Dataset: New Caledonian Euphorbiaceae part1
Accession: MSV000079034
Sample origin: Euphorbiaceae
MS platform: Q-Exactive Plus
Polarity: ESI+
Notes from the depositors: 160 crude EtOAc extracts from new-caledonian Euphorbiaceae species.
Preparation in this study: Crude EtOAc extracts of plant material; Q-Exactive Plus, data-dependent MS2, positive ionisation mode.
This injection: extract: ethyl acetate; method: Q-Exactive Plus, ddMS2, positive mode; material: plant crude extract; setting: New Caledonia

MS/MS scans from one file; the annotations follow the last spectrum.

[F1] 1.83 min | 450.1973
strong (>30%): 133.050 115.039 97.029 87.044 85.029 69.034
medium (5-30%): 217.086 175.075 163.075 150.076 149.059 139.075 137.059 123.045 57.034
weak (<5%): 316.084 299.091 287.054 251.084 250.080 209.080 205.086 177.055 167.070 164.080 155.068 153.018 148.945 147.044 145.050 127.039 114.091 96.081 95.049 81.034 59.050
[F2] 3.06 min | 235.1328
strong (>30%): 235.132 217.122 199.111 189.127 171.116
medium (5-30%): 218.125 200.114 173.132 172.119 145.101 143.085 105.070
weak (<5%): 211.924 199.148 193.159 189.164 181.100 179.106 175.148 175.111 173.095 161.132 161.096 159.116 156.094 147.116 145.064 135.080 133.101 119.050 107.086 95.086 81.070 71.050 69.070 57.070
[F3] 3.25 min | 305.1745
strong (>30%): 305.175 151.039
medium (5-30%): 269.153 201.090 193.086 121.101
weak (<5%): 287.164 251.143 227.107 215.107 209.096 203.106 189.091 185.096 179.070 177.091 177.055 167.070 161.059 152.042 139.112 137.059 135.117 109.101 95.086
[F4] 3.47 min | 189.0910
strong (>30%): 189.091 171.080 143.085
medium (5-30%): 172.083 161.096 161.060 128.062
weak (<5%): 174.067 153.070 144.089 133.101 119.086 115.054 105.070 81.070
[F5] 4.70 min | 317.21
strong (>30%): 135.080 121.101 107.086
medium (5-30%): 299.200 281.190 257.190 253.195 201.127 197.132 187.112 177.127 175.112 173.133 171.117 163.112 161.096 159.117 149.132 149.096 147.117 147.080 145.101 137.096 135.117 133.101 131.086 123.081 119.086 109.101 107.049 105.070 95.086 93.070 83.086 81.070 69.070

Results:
F1 (450.1973): [M+NH4]+ of C19H28O11. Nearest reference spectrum Darendoside A, OCC1OC(OCCc2ccc(O)cc2)C(OC2OCC(O)(CO)C2O)C(O)C1O; the fit is partial, so an isomer is as likely. The spectrum does not separate it from osmanthuside H (OCC1(O)COC(OCC2OC(OCCc3ccc(O)cc3)C(O)C(O)C2O)C1O).
Peak formulas, by exact mass: 217.086 = C13H13O3+; 205.086 = C12H13O3+; 175.075 = C11H11O2+; 163.075 = C10H11O2+; 150.076 = C5H12NO4+; 145.050 = C6H9O4+; 133.050 = C5H9O4+; 127.039 = C6H7O3+; 115.039 = C5H7O3+; 97.029 = C5H5O2+; 87.044 = C4H7O2+; 85.029 = C4H5O2+; 81.034 = C5H5O+; 69.034 = C4H5O+; 59.050 = C3H7O+; 57.034 = C3H5O+
F2 (235.1328): Formula C14H18O3, ion [M+H]+. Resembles Pterosin G (Cc1cc2c(c(C)c1CCO)C(=O)C(CO)C2) but not peak for peak; possibly an isomer.
Peak formulas, by exact mass: 235.132 = C14H19O3+ (precursor); 217.122 = C14H17O2+ (loss of H2O); 199.111 = C14H15O+ (loss of 2 H2O); 189.127 = C13H17O+ (loss of CH2O2); 171.116 = C13H15+ (loss of CH2O2 + H2O); 159.116 = C12H15+ (loss of C2H4O3); 145.101 = C11H13+ (loss of C3H6O3); 143.085 = C11H11+ (loss of C3H8O3)
F3 (305.1745): [M+H]+ of C18H24O4. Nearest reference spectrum 2,6-dihydroxy-7-methoxy-1,1,4a-trimethyl-3,4,10,10a-tetrahydro-2H-phenanthren-9-one, COc1cc2c(cc1O)C1(C)CCC(O)C(C)(C)C1CC2=O; the fit is partial, so an isomer is as likely.
Peak formulas, by exact mass: 305.175 = C18H25O4+ (precursor); 269.153 = C18H21O2+ (loss of 2 H2O); 215.107 = C14H15O2+ (loss of C4H10O2); 201.090 = C13H13O2+ (loss of C5H12O2); 193.086 = C11H13O3+ (loss of C7H12O); 189.091 = C12H13O2+ (loss of C6H12O2); 177.091 = C11H13O2+ (loss of C7H12O2); 177.055 = C10H9O3+ (loss of C8H16O); 167.070 = C9H11O3+ (loss of C9H14O); 151.039 = C8H7O3+ (loss of C10H18O); 139.112 = C9H15O+ (loss of C9H10O3); 137.059 = C8H9O2+ (loss of C10H16O2); 109.101 = C8H13+ (loss of C10H12O4); 95.086 = C7H11+
F4 (189.0910): [M+H]+ of C12H12O2. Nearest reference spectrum Butylidenephthalide, CCCC=C1OC(=O)c2ccccc21; the fit is partial, so an isomer is as likely.
Peak formulas, by exact mass: 189.091 = C12H13O2+ (precursor); 171.080 = C12H11O+ (loss of H2O); 153.070 = C12H9+ (loss of 2 H2O); 143.085 = C11H11+ (loss of CH2O2); 128.062 = C10H8+•; 115.054 = C9H7+ (loss of C3H6O2); 105.070 = C8H9+ (loss of C4H4O2)
F5 (317.2100): Formula C20H28O3, ion [M+H]+. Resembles 7-ethenyl-1,4a,7-trimethyl-6-oxo-2,3,4,8,8a,9,10,10a-octahydrophenanthrene-1-carboxylic acid (O=C(O)C1(C)CCCC2(C)C3=CC(=O)C(C)(C=C)CC3CCC12) but not peak for peak; possibly an isomer.
Peak formulas, by exact mass: 253.195 = C19H25+ (loss of CH2O2 + H2O); 197.132 = C15H17+ (loss of C5H12O3); 175.112 = C12H15O+ (loss of C8H14O2); 173.133 = C13H17+ (loss of C7H12O3); 171.117 = C13H15+ (loss of C7H14O3); 163.112 = C11H15O+ (loss of C9H14O2); 161.096 = C11H13O+ (loss of C9H16O2); 159.117 = C12H15+ (loss of C8H14O3); 149.132 = C11H17+ (loss of C9H12O3); 149.096 = C10H13O+ (loss of C10H16O2); 147.117 = C11H15+ (loss of C9H14O3); 147.080 = C10H11O+ (loss of C10H18O2); 145.101 = C11H13+ (loss of C9H16O3); 137.096 = C9H13O+ (loss of C11H16O2); 135.080 = C9H11O+ (loss of C11H18O2); 133.101 = C10H13+ (loss of C10H16O3); 131.086 = C10H11+ (loss of C10H18O3); 123.081 = C8H11O+ (loss of C12H18O2); 119.086 = C9H11+ (loss of C11H18O3); 109.101 = C8H13+; 107.086 = C8H11+; 107.049 = C7H7O+; 105.070 = C8H9+; 95.086 = C7H11+; 93.070 = C7H9+; 81.070 = C6H9+; 69.070 = C5H9+
